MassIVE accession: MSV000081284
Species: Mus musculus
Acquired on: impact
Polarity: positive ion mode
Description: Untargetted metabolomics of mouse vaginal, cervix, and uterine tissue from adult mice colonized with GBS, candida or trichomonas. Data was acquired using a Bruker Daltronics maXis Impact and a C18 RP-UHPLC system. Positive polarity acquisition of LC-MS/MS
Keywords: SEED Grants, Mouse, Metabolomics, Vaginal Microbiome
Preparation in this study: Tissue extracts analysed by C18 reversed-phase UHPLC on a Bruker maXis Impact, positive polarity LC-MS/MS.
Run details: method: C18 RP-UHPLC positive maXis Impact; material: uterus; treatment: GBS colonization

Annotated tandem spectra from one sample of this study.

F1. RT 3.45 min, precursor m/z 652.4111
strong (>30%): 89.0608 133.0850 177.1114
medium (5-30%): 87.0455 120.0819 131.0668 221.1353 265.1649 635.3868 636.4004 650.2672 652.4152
C28H58O15, [M+NH4]+: HO-PEG14-OH or an isomer (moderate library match). OCCOCCOCCOCCOCCOCCOCCOCCOCCOCCOCCOCCOCCOCCO.
Annotated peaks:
- 89.0608 = C4H9O2+
- 133.0850 = C6H13O3+
- 177.1114 = C8H17O4+
- 635.3868 = C28H59O15+
- 652.4152 = C28H62NO15+ (precursor)

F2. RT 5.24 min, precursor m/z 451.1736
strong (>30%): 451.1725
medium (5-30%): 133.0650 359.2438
The ion is C24H28NaO7+. Another ion of the same compound would help confirm this.
Annotated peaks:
- 133.0650 = C9H9O+
- 451.1725 = C24H28NaO7+ (precursor)

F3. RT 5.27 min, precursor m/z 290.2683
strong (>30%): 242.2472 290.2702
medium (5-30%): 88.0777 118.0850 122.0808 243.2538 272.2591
Likely formula C16H35NO3 ([M+H]+, ion C16H36NO3+). Likely class: Organonitrogen compounds.
Structure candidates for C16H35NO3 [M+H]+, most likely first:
- N,N-bis(2-hydroxyethyl)dodecan-1-amine oxide, CCCCCCCCCCCC[N+]([O-])(CCO)CCO, p=46%
- none of these, p=54%
Annotated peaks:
- 118.0850 = C5H12NO2+
- 122.0808 = C4H12NO3+
- 242.2472 = C15H32NO+
- 272.2591 = C16H34NO2+
- 290.2702 = C16H36NO3+ (precursor)

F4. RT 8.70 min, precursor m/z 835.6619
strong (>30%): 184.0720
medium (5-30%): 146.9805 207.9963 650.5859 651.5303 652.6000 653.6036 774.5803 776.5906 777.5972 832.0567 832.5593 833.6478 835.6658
The ion is C47H93N2NaO6P+. Likely class: Sphingolipids.
Annotated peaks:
- 207.9963 = C3H8NNaO6P+
- 776.5906 = C44H84NNaO6P+
- 835.6658 = C47H93N2NaO6P+ (precursor)
